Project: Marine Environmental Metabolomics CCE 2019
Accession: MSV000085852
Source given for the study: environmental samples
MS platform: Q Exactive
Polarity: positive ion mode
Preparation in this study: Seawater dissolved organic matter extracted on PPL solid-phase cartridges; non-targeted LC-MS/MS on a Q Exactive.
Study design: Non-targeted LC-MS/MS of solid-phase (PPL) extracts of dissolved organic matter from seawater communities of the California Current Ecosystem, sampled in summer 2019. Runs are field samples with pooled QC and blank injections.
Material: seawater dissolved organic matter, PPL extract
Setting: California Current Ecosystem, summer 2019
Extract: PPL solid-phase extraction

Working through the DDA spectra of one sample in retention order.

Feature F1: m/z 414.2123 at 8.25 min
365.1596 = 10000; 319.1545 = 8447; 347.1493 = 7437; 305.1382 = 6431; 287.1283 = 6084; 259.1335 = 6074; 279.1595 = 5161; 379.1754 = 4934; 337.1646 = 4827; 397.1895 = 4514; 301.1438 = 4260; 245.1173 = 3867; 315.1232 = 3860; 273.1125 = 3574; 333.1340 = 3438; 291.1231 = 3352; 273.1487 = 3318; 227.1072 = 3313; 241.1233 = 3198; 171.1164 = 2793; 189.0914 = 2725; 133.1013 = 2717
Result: Ion C20H32NO8+, likely [M+NH4]+ of C20H28O8; structure open. Estimated probability 0.97.
Peaks: 379.1754 = C20H27O7+ (loss of H2O + NH3); 365.1596 = C19H25O7+ (loss of CH7NO); 347.1493 = C19H23O6+ (loss of CH9NO2); 337.1646 = C18H25O6+ (loss of C2H7NO2); 333.1340 = C18H21O6+ (loss of C2H11NO2); 319.1545 = C18H23O5+ (loss of C2H9NO3); 315.1232 = C18H19O5+ (loss of C2H13NO3); 301.1438 = C18H21O4+; 287.1283 = C17H19O4+; 279.1595 = C16H23O4+; 273.1487 = C17H21O3+; 227.1072 = C15H15O2+; 189.0914 = C12H13O2+; 171.1164 = C13H15+; 133.1013 = C10H13+

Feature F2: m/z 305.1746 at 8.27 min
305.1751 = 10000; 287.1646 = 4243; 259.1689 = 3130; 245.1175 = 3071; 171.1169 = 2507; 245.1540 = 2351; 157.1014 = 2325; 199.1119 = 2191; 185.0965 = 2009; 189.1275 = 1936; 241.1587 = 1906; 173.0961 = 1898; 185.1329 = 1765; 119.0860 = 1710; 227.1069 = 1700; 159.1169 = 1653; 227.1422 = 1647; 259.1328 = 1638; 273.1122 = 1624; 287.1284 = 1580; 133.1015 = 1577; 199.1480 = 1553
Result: The ion is C18H25O4+. Estimated probability 1.00.
Peaks: 305.1751 = C18H25O4+ (precursor); 287.1646 = C18H23O3+ (loss of H2O); 259.1328 = C16H19O3+ (loss of C2H6O); 245.1540 = C16H21O2+ (loss of C2H4O2); 245.1175 = C15H17O3+ (loss of C3H8O); 241.1587 = C17H21O+ (loss of CH2O2 + H2O); 227.1069 = C15H15O2+ (loss of C3H10O2); 199.1480 = C15H19+; 199.1119 = C14H15O+; 189.1275 = C13H17O+; 185.1329 = C14H17+; 185.0965 = C13H13O+; 173.0961 = C12H13O+; 171.1169 = C13H15+; 159.1169 = C12H15+; 157.1014 = C12H13+; 133.1015 = C10H13+; 119.0860 = C9H11+

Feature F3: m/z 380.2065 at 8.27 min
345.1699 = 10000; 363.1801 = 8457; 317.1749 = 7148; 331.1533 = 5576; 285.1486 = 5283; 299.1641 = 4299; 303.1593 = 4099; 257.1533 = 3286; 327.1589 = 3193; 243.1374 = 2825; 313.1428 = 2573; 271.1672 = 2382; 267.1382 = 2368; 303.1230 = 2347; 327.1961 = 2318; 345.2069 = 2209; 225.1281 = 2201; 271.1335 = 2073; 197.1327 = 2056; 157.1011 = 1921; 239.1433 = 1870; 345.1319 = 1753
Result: Ion C20H30NO6+, likely [M+NH4]+ of C20H26O6; structure open. Estimated probability 0.98.
Peaks: 345.1699 = C20H25O5+ (loss of H2O + NH3); 317.1749 = C19H25O4+ (loss of CH5NO2); 303.1593 = C18H23O4+ (loss of C2H7NO2); 303.1230 = C17H19O5+ (loss of C3H11NO); 285.1486 = C18H21O3+ (loss of C2H9NO3); 271.1335 = C17H19O3+; 267.1382 = C18H19O2+; 239.1433 = C17H19O+; 197.1327 = C15H17+; 157.1011 = C12H13+

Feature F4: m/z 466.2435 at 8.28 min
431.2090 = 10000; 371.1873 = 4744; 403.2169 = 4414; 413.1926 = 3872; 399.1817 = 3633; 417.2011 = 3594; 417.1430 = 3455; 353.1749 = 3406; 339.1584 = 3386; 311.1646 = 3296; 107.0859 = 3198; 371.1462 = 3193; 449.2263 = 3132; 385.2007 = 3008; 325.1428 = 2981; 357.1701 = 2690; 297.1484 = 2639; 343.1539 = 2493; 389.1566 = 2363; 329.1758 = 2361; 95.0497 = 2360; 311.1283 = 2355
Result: Ion C24H36NO8+, likely [M+NH4]+ of C24H32O8; structure open. Estimated probability 0.98.
Peaks: 431.2090 = C24H31O7+ (loss of H2O + NH3); 399.1817 = C23H27O6+ (loss of CH9NO2); 371.1873 = C22H27O5+ (loss of C2H9NO3); 357.1701 = C21H25O5+; 353.1749 = C22H25O4+; 329.1758 = C20H25O4+; 107.0859 = C8H11+; 95.0497 = C6H7O+

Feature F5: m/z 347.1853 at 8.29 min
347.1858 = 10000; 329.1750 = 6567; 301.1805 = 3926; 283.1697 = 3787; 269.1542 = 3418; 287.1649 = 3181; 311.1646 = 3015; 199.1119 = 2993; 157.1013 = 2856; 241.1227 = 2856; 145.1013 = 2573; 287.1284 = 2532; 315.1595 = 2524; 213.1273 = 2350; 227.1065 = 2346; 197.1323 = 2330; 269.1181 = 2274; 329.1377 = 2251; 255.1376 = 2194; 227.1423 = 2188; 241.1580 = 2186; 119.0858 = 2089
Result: The ion is C20H27O5+. Estimated probability 0.99.
Peaks: 347.1858 = C20H27O5+ (precursor); 329.1750 = C20H25O4+ (loss of H2O); 315.1595 = C19H23O4+ (loss of CH4O); 311.1646 = C20H23O3+ (loss of 2 H2O); 301.1805 = C19H25O3+ (loss of CH2O2); 287.1649 = C18H23O3+ (loss of C2H4O2); 287.1284 = C17H19O4+ (loss of C3H8O); 283.1697 = C19H23O2+ (loss of CH2O2 + H2O); 269.1542 = C18H21O2+ (loss of C2H6O3); 269.1181 = C17H17O3+ (loss of C3H10O2); 241.1227 = C16H17O2+; 227.1065 = C15H15O2+; 213.1273 = C15H17O+; 199.1119 = C14H15O+; 197.1323 = C15H17+; 157.1013 = C12H13+; 145.1013 = C11H13+; 119.0858 = C9H11+

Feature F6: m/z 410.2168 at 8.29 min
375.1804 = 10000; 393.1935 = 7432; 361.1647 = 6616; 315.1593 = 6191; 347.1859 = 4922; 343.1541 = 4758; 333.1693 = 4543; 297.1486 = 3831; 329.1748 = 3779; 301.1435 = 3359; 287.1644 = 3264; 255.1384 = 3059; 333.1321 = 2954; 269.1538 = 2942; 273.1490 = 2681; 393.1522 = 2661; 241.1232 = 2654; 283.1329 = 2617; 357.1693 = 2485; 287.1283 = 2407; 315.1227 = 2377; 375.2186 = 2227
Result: Ion C21H32NO7+, likely [M+NH4]+ of C21H28O7; structure open. Estimated probability 0.97.
Peaks: 375.1804 = C21H27O6+ (loss of H2O + NH3); 361.1647 = C20H25O6+ (loss of CH7NO); 347.1859 = C20H27O5+ (loss of CH5NO2); 343.1541 = C20H23O5+ (loss of CH9NO2); 329.1748 = C20H25O4+ (loss of CH7NO3); 315.1593 = C19H23O4+ (loss of C2H9NO3); 301.1435 = C18H21O4+; 297.1486 = C19H21O3+; 287.1644 = C18H23O3+; 283.1329 = C18H19O3+; 273.1490 = C17H21O3+; 269.1538 = C18H21O2+

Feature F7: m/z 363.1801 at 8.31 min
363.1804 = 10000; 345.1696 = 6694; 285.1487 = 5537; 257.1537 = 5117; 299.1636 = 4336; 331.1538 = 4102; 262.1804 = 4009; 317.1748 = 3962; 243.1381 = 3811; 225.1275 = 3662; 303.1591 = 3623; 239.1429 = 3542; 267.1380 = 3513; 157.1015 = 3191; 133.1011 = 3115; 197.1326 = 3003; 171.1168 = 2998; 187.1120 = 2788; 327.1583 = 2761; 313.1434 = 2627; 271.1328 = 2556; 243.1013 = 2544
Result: The ion is C20H27O6+. Estimated probability 1.00.
Peaks: 363.1804 = C20H27O6+ (precursor); 345.1696 = C20H25O5+ (loss of H2O); 317.1748 = C19H25O4+ (loss of CH2O2); 303.1591 = C18H23O4+ (loss of C2H4O2); 285.1487 = C18H21O3+ (loss of C2H6O3); 267.1380 = C18H19O2+ (loss of C2H8O4); 257.1537 = C17H21O2+; 243.1381 = C16H19O2+; 225.1275 = C16H17O+; 197.1326 = C15H17+; 187.1120 = C13H15O+; 171.1168 = C13H15+; 157.1015 = C12H13+; 133.1011 = C10H13+

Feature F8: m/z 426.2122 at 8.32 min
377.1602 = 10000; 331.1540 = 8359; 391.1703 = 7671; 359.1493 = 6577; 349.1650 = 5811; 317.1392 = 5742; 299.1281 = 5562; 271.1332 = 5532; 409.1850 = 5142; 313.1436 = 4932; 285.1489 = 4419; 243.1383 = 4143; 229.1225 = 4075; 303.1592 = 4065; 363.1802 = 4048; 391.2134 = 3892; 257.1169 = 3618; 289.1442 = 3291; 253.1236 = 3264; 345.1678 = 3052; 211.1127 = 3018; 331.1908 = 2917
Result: Ion C21H32NO8+, likely [M+NH4]+ of C21H28O8; structure open. Estimated probability 0.95.
Peaks: 377.1602 = C20H25O7+ (loss of CH7NO); 363.1802 = C20H27O6+ (loss of CH5NO2); 359.1493 = C20H23O6+ (loss of CH9NO2); 349.1650 = C19H25O6+ (loss of C2H7NO2); 331.1908 = C20H27O4+ (loss of CH5NO4); 331.1540 = C19H23O5+ (loss of C2H9NO3); 317.1392 = C18H21O5+; 313.1436 = C19H21O4+; 303.1592 = C18H23O4+; 299.1281 = C18H19O4+; 289.1442 = C17H21O4+; 285.1489 = C18H21O3+; 243.1383 = C16H19O2+; 229.1225 = C15H17O2+; 211.1127 = C15H15O+

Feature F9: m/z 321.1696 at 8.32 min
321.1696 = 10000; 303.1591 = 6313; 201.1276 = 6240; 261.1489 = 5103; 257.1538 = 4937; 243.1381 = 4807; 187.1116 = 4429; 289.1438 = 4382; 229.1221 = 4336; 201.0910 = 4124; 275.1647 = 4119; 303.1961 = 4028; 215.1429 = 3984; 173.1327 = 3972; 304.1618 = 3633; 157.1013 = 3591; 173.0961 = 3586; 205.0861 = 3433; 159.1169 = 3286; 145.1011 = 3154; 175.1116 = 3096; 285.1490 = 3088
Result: Ion C18H25O5+, likely [M+H]+ of C18H24O5; structure open. Estimated probability 0.83.
Peaks: 321.1696 = C18H25O5+ (precursor); 303.1591 = C18H23O4+ (loss of H2O); 289.1438 = C17H21O4+ (loss of CH4O); 285.1490 = C18H21O3+ (loss of 2 H2O); 275.1647 = C17H23O3+ (loss of CH2O2); 261.1489 = C16H21O3+ (loss of C2H4O2); 257.1538 = C17H21O2+ (loss of CH2O2 + H2O); 243.1381 = C16H19O2+ (loss of C2H6O3); 229.1221 = C15H17O2+ (loss of C3H8O3); 215.1429 = C15H19O+; 205.0861 = C12H13O3+; 201.1276 = C14H17O+; 201.0910 = C13H13O2+; 187.1116 = C13H15O+; 175.1116 = C12H15O+; 173.1327 = C13H17+; 173.0961 = C12H13O+; 159.1169 = C12H15+; 157.1013 = C12H13+; 145.1011 = C11H13+

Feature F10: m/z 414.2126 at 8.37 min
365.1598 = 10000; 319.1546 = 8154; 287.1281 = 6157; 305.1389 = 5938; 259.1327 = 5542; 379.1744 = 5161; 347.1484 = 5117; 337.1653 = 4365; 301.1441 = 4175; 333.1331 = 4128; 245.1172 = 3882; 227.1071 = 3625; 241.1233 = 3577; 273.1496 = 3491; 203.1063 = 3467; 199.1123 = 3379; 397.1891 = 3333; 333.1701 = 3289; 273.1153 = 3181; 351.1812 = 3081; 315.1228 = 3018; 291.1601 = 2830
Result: Ion C20H32NO8+, likely [M+NH4]+ of C20H28O8; structure open. Estimated probability 0.96.
Peaks: 365.1598 = C19H25O7+ (loss of CH7NO); 351.1812 = C19H27O6+ (loss of CH5NO2); 337.1653 = C18H25O6+ (loss of C2H7NO2); 333.1701 = C19H25O5+ (loss of CH7NO3); 319.1546 = C18H23O5+ (loss of C2H9NO3); 315.1228 = C18H19O5+ (loss of C2H13NO3); 305.1389 = C17H21O5+; 301.1441 = C18H21O4+; 291.1601 = C17H23O4+; 287.1281 = C17H19O4+; 273.1496 = C17H21O3+; 227.1071 = C15H15O2+; 199.1123 = C14H15O+

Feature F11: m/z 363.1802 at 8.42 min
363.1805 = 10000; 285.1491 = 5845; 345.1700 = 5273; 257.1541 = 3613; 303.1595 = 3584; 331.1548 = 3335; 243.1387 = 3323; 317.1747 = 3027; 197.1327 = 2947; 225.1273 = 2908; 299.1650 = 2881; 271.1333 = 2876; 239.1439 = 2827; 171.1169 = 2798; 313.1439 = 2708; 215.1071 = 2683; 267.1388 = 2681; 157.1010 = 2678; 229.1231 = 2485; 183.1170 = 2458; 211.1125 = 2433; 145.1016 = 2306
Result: The ion is C20H27O6+. Estimated probability 1.00.
Peaks: 363.1805 = C20H27O6+ (precursor); 345.1700 = C20H25O5+ (loss of H2O); 331.1548 = C19H23O5+ (loss of CH4O); 317.1747 = C19H25O4+ (loss of CH2O2); 313.1439 = C19H21O4+ (loss of CH6O2); 303.1595 = C18H23O4+ (loss of C2H4O2); 299.1650 = C19H23O3+ (loss of CH2O2 + H2O); 285.1491 = C18H21O3+ (loss of C2H6O3); 271.1333 = C17H19O3+ (loss of C3H8O3); 267.1388 = C18H19O2+ (loss of C2H8O4); 257.1541 = C17H21O2+; 243.1387 = C16H19O2+; 239.1439 = C17H19O+; 229.1231 = C15H17O2+; 225.1273 = C16H17O+; 215.1071 = C14H15O2+; 211.1125 = C15H15O+; 197.1327 = C15H17+; 183.1170 = C14H15+; 171.1169 = C13H15+; 157.1010 = C12H13+; 145.1016 = C11H13+

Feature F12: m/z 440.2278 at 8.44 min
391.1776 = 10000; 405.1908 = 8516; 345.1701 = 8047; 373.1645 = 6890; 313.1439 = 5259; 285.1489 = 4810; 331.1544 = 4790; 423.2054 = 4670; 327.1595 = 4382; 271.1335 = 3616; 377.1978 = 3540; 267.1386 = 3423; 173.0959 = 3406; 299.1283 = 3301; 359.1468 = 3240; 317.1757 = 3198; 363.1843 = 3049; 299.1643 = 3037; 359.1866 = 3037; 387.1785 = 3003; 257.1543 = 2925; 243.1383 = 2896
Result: Ion C22H34NO8+, likely [M+NH4]+ of C22H30O8; structure open. Estimated probability 0.96.
Peaks: 405.1908 = C22H29O7+ (loss of H2O + NH3); 391.1776 = C21H27O7+ (loss of CH7NO); 377.1978 = C21H29O6+ (loss of CH5NO2); 359.1866 = C21H27O5+ (loss of CH7NO3); 345.1701 = C20H25O5+ (loss of C2H9NO3); 331.1544 = C19H23O5+; 327.1595 = C20H23O4+; 317.1757 = C19H25O4+; 313.1439 = C19H21O4+; 299.1643 = C19H23O3+; 257.1543 = C17H21O2+; 243.1383 = C16H19O2+; 173.0959 = C12H13O+
